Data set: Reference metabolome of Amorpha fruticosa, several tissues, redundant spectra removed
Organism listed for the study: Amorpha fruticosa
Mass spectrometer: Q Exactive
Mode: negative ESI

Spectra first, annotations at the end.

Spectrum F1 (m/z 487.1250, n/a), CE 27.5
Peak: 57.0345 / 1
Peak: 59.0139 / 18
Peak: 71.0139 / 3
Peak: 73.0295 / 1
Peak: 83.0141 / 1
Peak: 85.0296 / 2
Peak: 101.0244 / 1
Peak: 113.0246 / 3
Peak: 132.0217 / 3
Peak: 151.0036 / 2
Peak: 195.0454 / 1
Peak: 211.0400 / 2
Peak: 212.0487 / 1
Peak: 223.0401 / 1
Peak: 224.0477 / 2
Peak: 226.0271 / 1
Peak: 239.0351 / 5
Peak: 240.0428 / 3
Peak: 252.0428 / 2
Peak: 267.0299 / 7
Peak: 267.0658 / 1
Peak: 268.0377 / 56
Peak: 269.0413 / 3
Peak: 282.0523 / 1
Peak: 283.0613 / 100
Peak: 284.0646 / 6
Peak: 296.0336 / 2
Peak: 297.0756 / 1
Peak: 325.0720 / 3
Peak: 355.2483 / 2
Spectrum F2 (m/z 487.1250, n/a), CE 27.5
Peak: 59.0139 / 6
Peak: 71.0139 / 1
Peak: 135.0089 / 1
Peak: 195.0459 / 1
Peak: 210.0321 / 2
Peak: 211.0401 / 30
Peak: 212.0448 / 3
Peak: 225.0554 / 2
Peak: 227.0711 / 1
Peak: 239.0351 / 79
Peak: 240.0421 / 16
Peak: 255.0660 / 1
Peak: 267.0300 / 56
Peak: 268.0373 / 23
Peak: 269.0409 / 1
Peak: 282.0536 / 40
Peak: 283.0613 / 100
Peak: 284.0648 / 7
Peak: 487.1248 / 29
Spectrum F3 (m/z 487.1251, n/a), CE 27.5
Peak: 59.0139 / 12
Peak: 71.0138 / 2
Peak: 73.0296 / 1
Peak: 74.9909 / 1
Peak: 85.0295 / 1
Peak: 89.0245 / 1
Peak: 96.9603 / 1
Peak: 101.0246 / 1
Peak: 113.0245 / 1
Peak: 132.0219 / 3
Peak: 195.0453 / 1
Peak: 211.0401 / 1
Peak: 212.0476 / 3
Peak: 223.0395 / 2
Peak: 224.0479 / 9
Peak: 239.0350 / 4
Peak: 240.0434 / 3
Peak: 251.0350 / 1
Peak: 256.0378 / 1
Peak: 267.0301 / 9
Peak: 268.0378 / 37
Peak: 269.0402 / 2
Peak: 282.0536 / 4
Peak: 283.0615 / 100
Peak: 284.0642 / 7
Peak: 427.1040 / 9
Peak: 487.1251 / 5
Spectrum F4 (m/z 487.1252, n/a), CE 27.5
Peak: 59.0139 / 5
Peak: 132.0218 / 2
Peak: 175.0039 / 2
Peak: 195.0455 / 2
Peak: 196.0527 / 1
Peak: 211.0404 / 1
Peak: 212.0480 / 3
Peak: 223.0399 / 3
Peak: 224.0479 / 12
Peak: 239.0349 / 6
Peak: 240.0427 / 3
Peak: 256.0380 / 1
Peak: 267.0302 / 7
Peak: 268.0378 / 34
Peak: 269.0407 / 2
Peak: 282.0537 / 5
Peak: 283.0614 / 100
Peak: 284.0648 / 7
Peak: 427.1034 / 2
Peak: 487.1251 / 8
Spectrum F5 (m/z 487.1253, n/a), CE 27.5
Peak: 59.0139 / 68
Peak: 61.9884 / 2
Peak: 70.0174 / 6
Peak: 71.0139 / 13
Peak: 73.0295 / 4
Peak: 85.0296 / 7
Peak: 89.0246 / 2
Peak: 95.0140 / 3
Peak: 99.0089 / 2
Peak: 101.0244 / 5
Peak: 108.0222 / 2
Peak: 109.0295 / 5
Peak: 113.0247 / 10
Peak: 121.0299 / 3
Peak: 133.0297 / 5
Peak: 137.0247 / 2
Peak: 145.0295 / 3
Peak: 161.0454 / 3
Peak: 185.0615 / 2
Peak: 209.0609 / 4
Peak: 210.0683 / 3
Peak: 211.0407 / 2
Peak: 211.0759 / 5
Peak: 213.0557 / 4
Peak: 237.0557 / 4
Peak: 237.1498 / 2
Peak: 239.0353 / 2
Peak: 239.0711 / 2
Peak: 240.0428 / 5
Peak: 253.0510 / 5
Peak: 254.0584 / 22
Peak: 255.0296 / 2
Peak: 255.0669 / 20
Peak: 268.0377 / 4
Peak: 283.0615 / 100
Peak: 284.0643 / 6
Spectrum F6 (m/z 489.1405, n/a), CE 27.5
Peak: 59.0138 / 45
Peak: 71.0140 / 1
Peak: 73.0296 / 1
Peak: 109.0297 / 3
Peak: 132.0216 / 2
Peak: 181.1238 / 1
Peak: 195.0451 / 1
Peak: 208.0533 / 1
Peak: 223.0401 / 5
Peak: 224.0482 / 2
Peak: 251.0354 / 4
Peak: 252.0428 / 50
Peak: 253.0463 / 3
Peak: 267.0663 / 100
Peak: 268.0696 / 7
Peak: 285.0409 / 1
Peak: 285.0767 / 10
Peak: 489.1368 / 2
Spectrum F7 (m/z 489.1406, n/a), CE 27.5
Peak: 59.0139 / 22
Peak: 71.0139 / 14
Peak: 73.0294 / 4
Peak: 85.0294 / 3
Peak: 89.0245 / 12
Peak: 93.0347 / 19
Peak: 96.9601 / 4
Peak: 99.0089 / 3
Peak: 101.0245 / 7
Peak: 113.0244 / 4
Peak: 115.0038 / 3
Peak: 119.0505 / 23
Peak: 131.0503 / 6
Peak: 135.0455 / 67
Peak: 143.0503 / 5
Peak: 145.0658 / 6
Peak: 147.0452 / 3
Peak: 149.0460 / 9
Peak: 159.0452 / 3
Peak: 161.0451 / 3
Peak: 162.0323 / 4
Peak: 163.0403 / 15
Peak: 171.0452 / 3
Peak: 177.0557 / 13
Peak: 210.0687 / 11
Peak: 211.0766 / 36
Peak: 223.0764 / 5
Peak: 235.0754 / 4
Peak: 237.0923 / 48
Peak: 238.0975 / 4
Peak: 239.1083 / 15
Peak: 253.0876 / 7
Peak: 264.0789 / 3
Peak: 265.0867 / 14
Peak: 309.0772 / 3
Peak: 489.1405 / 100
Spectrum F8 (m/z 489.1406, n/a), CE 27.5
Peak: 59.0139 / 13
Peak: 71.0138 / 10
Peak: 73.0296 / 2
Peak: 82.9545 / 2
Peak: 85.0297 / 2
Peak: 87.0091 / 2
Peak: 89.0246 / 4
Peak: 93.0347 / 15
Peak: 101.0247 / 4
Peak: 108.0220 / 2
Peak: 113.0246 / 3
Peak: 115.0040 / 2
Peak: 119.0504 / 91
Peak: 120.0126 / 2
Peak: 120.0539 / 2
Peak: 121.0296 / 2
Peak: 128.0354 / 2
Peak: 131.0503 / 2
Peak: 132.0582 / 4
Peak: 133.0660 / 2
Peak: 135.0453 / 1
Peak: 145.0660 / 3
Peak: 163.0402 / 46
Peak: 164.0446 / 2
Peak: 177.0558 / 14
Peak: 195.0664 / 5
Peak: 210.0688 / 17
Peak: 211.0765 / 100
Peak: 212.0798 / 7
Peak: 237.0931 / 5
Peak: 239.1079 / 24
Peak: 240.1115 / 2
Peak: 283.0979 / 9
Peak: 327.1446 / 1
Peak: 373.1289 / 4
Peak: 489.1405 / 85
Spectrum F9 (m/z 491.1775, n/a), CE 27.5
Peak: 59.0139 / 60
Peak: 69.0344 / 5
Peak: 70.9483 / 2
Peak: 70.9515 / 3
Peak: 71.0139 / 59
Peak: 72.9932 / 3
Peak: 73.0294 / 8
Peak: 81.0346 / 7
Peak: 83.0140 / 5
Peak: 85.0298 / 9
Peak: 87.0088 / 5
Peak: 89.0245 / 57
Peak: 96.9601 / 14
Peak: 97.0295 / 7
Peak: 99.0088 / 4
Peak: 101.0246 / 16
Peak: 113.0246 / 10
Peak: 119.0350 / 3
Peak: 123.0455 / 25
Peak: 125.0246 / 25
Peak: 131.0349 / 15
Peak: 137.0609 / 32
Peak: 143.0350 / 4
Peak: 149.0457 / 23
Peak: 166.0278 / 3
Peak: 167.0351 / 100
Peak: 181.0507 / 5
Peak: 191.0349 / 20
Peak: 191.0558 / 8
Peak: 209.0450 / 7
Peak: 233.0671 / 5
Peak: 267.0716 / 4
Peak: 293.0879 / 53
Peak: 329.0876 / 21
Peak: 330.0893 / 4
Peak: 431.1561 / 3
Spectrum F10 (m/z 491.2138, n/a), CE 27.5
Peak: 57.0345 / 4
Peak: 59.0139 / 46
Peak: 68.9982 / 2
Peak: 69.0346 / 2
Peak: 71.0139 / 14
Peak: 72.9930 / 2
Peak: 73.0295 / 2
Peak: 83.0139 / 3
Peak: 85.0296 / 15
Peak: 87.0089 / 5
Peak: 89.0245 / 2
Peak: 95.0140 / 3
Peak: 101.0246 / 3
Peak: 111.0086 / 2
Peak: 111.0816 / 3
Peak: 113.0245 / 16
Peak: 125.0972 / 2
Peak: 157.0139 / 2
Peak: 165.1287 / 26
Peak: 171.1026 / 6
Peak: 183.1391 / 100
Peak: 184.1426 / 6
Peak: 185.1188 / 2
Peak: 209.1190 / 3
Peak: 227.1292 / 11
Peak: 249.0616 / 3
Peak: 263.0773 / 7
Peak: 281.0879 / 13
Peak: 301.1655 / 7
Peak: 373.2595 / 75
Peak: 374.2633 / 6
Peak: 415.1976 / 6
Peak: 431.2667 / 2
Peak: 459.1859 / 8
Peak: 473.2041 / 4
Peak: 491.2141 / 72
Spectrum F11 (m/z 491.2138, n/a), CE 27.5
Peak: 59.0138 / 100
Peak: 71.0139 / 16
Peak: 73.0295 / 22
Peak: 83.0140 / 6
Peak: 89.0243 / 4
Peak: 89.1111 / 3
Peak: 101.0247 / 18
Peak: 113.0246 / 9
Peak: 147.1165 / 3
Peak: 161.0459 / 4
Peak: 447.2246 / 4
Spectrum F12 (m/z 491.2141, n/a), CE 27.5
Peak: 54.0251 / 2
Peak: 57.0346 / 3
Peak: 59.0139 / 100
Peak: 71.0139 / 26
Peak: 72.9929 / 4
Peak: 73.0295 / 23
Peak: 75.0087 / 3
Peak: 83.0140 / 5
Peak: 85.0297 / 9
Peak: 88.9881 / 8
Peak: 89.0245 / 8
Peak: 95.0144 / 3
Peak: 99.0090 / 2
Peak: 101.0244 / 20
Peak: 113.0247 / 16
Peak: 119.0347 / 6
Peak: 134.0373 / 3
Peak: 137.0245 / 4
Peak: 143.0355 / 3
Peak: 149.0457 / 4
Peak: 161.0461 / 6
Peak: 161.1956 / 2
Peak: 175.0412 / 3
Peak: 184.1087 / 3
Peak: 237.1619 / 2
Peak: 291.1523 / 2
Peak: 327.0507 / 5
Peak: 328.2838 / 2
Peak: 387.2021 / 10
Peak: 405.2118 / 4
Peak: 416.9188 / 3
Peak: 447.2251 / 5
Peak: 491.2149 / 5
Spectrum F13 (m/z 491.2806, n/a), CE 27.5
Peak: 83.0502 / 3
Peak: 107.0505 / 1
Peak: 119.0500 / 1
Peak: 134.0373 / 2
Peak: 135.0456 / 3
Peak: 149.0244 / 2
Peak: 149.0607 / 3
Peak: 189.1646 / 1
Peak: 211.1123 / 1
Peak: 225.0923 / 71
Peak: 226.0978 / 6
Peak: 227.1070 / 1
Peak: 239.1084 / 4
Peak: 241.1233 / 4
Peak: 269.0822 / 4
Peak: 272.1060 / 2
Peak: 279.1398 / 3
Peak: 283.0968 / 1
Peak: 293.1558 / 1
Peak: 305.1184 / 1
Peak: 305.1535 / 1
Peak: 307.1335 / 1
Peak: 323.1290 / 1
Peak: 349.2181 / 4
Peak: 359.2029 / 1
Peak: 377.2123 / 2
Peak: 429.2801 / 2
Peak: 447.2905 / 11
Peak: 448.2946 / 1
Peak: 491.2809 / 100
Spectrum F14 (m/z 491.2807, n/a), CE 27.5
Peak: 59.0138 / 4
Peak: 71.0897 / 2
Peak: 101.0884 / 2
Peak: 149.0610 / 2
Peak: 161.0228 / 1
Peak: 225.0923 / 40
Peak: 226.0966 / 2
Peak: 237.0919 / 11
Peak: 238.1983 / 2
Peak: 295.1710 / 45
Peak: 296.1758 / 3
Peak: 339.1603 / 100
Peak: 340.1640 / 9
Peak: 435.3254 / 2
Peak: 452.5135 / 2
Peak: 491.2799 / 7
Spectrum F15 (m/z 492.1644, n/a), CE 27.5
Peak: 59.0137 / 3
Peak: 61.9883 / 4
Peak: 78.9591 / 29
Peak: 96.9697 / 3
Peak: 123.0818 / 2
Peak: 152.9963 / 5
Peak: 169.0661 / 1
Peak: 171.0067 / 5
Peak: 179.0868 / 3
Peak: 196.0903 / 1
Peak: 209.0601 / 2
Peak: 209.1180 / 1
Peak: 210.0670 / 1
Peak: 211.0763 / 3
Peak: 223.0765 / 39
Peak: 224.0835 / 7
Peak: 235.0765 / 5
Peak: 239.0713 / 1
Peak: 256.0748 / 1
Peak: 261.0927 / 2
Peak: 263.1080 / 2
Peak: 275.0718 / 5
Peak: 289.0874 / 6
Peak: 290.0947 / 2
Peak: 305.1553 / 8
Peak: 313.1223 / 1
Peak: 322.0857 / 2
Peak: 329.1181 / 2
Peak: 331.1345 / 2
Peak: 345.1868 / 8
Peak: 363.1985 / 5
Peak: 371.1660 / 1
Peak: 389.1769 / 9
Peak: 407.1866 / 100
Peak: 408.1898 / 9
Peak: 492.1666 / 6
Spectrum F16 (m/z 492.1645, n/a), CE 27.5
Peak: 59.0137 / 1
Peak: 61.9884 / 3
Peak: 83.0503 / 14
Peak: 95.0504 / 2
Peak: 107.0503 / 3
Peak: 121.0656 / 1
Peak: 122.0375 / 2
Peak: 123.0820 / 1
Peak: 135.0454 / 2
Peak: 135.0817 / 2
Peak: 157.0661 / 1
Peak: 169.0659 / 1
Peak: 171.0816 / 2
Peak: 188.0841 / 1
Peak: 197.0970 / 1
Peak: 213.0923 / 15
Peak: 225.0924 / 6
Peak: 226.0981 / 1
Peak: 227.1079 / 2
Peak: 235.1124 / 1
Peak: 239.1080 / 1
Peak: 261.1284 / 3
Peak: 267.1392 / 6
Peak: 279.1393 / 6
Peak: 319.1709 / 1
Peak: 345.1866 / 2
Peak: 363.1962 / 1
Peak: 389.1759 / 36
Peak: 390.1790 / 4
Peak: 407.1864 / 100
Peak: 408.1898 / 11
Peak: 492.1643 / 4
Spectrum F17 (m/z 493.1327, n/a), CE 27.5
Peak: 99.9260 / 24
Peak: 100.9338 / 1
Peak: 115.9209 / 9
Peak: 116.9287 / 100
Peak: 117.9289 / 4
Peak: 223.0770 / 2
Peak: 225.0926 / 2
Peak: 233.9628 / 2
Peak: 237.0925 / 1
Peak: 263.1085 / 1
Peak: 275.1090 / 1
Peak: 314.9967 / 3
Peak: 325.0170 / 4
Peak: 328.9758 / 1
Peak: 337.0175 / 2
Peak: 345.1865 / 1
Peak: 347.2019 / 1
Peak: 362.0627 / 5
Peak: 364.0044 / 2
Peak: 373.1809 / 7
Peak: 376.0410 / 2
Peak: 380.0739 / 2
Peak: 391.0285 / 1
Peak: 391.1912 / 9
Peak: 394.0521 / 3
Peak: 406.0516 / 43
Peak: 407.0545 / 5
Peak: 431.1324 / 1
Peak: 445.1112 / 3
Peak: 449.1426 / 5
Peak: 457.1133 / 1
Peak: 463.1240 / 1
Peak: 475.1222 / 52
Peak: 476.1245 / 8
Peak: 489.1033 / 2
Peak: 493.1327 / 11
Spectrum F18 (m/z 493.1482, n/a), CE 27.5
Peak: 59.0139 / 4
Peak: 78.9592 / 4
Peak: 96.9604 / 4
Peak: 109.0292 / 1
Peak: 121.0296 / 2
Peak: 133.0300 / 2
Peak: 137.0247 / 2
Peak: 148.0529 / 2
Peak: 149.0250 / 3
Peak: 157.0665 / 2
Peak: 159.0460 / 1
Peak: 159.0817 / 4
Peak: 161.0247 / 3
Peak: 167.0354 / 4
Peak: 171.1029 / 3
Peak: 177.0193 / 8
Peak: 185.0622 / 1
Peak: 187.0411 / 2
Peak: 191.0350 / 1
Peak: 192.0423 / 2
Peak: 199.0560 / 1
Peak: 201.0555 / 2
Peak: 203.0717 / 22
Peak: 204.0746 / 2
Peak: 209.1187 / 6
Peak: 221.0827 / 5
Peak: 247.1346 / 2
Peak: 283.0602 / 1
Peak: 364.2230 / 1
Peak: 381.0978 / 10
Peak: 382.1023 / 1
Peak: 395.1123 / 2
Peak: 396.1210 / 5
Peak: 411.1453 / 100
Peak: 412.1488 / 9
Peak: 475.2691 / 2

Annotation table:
F1 (487.1250): Ion C24H23O11-, likely [M-H]- of C24H24O11; structure open. Likely class: Isoflavonoids.
Assigned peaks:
283.0613 C16H11O5-
268.0377 C15H8O5-•
59.0139 C2H3O2-
Possible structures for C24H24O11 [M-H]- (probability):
11% COc1ccc(-c2coc3cc(OC4OC(CO)C(O)C(O)C4OC(C)=O)cc(O)c3c2=O)cc1 (in silico)
4% COc1ccc(-c2coc3cc(OC4OC(COC(C)=O)C(O)C(O)C4O)cc(O)c3c2=O)cc1 (in silico)
85% other
F2 (487.1250): Ion C24H23O11-, likely [M-H]- of C24H24O11; structure open. Likely class: Isoflavonoids.
Assigned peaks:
487.1248 C24H23O11- (precursor)
283.0613 C16H11O5-
282.0536 C16H10O5-•
268.0373 C15H8O5-•
211.0401 C13H7O3-
59.0139 C2H3O2-
Possible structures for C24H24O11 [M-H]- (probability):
11% COc1ccc(-c2coc3cc(OC4OC(CO)C(O)C(O)C4OC(C)=O)cc(O)c3c2=O)cc1 (in silico)
4% COc1ccc(-c2coc3cc(OC4OC(COC(C)=O)C(O)C(O)C4O)cc(O)c3c2=O)cc1 (in silico)
85% other
F3 (487.1251): Ion C24H23O11-, likely [M-H]- of C24H24O11; structure open. Likely class: Isoflavonoids.
Assigned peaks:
487.1251 C24H23O11- (precursor)
427.1040 C22H19O9- (C2H4O2 lost)
283.0615 C16H11O5-
268.0378 C15H8O5-•
59.0139 C2H3O2-
Possible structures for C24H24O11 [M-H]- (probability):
11% COc1ccc(-c2coc3cc(OC4OC(CO)C(O)C(O)C4OC(C)=O)cc(O)c3c2=O)cc1 (in silico)
4% COc1ccc(-c2coc3cc(OC4OC(COC(C)=O)C(O)C(O)C4O)cc(O)c3c2=O)cc1 (in silico)
85% other
F4 (487.1252): Ion C24H23O11-, likely [M-H]- of C24H24O11; structure open. Likely class: Isoflavonoids.
Assigned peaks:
487.1251 C24H23O11- (precursor)
283.0614 C16H11O5-
268.0378 C15H8O5-•
224.0479 C14H8O3-•
59.0139 C2H3O2-
Possible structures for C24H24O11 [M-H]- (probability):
11% COc1ccc(-c2coc3cc(OC4OC(CO)C(O)C(O)C4OC(C)=O)cc(O)c3c2=O)cc1 (in silico)
4% COc1ccc(-c2coc3cc(OC4OC(COC(C)=O)C(O)C(O)C4O)cc(O)c3c2=O)cc1 (in silico)
85% other
F5 (487.1253): Ion C24H23O11-, likely [M-H]- of C24H24O11; structure open. Likely class: Isoflavonoids.
Assigned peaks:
283.0615 C16H11O5-
255.0669 C15H11O4-
254.0584 C15H10O4-•
253.0510 C15H9O4-
237.0557 C15H9O3-
211.0759 C14H11O2-
133.0297 C8H5O2-
113.0247 C5H5O3-
109.0295 C6H5O2-
101.0244 C4H5O3-
85.0296 C4H5O2-
73.0295 C3H5O2-
71.0139 C3H3O2-
59.0139 C2H3O2-
F6 (489.1405): The ion is C24H25O11-.
Assigned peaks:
489.1368 C24H25O11- (precursor)
285.0767 C16H13O5-
267.0663 C16H11O4-
252.0428 C15H8O4-•
59.0138 C2H3O2-
Possible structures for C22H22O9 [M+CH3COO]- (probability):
22% Ononin, COc1ccc(-c2coc3cc(OC4OC(CO)C(O)C(O)C4O)ccc3c2=O)cc1
78% other
F7 (489.1406): Ion C24H25O11-, likely [M-H]- of C24H26O11; structure open.
Assigned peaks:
489.1405 C24H25O11- (precursor)
309.0772 C18H13O5-
265.0867 C17H13O3-
253.0876 C16H13O3-
239.1083 C16H15O2-
237.0923 C16H13O2-
223.0764 C15H11O2-
211.0766 C14H11O2-
210.0687 C14H10O2-•
177.0557 C10H9O3-
171.0452 C11H7O2-
163.0403 C9H7O3-
159.0452 C10H7O2-
149.0460 C5H9O5-
145.0658 C10H9O-
143.0503 C10H7O-
135.0455 C8H7O2-
131.0503 C9H7O-
119.0505 C8H7O-
115.0038 C4H3O4-
113.0244 C5H5O3-
101.0245 C4H5O3-
93.0347 C6H5O-
89.0245 C3H5O3-
85.0294 C4H5O2-
73.0294 C3H5O2-
71.0139 C3H3O2-
59.0139 C2H3O2-
F8 (489.1406): Ion C24H25O11-, likely [M-H]- of C24H26O11; structure open.
Assigned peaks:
489.1405 C24H25O11- (precursor)
373.1289 C20H21O7-
283.0979 C17H15O4-
239.1079 C16H15O2-
237.0931 C16H13O2-
211.0765 C14H11O2-
210.0688 C14H10O2-•
195.0664 C10H11O4-
177.0558 C10H9O3-
163.0402 C9H7O3-
119.0504 C8H7O-
101.0247 C4H5O3-
93.0347 C6H5O-
89.0246 C3H5O3-
71.0138 C3H3O2-
59.0139 C2H3O2-
F9 (491.1775): Ion C21H31O13-, likely [M+CH3COO]- of C19H28O11; structure open.
Assigned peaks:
329.0876 C14H17O9-
293.0879 C11H17O9-
267.0716 C9H15O9-
233.0671 C9H13O7-
209.0450 C10H9O5-
191.0558 C7H11O6-
191.0349 C10H7O4-
181.0507 C9H9O4-
167.0351 C8H7O4-
149.0457 C5H9O5-
143.0350 C6H7O4-
137.0609 C8H9O2-
131.0349 C5H7O4-
125.0246 C6H5O3-
123.0455 C7H7O2-
113.0246 C5H5O3-
101.0246 C4H5O3-
99.0088 C4H3O3-
97.0295 C5H5O2-
89.0245 C3H5O3-
87.0088 C3H3O3-
85.0298 C4H5O2-
83.0140 C4H3O2-
81.0346 C5H5O-
73.0294 C3H5O2-
71.0139 C3H3O2-
69.0344 C4H5O-
59.0139 C2H3O2-
Possible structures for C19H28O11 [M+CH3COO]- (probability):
18% OCCc1ccc(OC2OC(COC3OCC(O)(CO)C3O)C(O)C(O)C2O)cc1
82% other
F10 (491.2138): Ion C22H35O12-, likely [M-H]- of C22H36O12; structure open.
Assigned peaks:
491.2141 C22H35O12- (precursor)
415.1976 C20H31O9- (C2H4O3 lost)
301.1655 C15H25O6-
281.0879 C10H17O9-
263.0773 C10H15O8-
227.1292 C12H19O4-
183.1391 C11H19O2-
171.1026 C9H15O3-
165.1287 C11H17O-
113.0245 C5H5O3-
87.0089 C3H3O3-
85.0296 C4H5O2-
71.0139 C3H3O2-
59.0139 C2H3O2-
F11 (491.2138): Ion C22H35O12-, likely [M-H]- of C22H36O12; structure open. Likely class: Prenol lipids.
Assigned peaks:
161.0459 C6H9O5-
113.0246 C5H5O3-
101.0247 C4H5O3-
83.0140 C4H3O2-
73.0295 C3H5O2-
71.0139 C3H3O2-
59.0138 C2H3O2-
F12 (491.2141): Ion C22H35O12-, likely [M-H]- of C22H36O12; structure open. Likely class: Prenol lipids.
Assigned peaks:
491.2149 C22H35O12- (precursor)
447.2251 C21H35O10- (CO2 lost)
387.2021 C19H31O8-
161.0461 C6H9O5-
149.0457 C5H9O5-
119.0347 C4H7O4-
113.0247 C5H5O3-
101.0244 C4H5O3-
89.0245 C3H5O3-
88.9881 C2HO4-
85.0297 C4H5O2-
83.0140 C4H3O2-
73.0295 C3H5O2-
71.0139 C3H3O2-
59.0139 C2H3O2-
F13 (491.2806): Ion C31H39O5-, likely [M-H]- of C31H40O5; structure open.
Assigned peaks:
491.2809 C31H39O5- (precursor)
447.2905 C30H39O3- (CO2 lost)
349.2181 C24H29O2-
279.1398 C19H19O2-
269.0822 C16H13O4-
241.1233 C16H17O2-
239.1084 C16H15O2-
225.0923 C15H13O2-
135.0456 C8H7O2-
F14 (491.2807): Tentative composition C31H39O5-.
Assigned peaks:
491.2799 C31H39O5- (precursor)
339.1603 C21H23O4-
295.1710 C20H23O2-
237.0919 C16H13O2-
225.0923 C15H13O2-
F15 (492.1644): No confident match or formula.
F16 (492.1645): Not annotated.
F17 (493.1327): Unassigned.
F18 (493.1482): Unassigned.
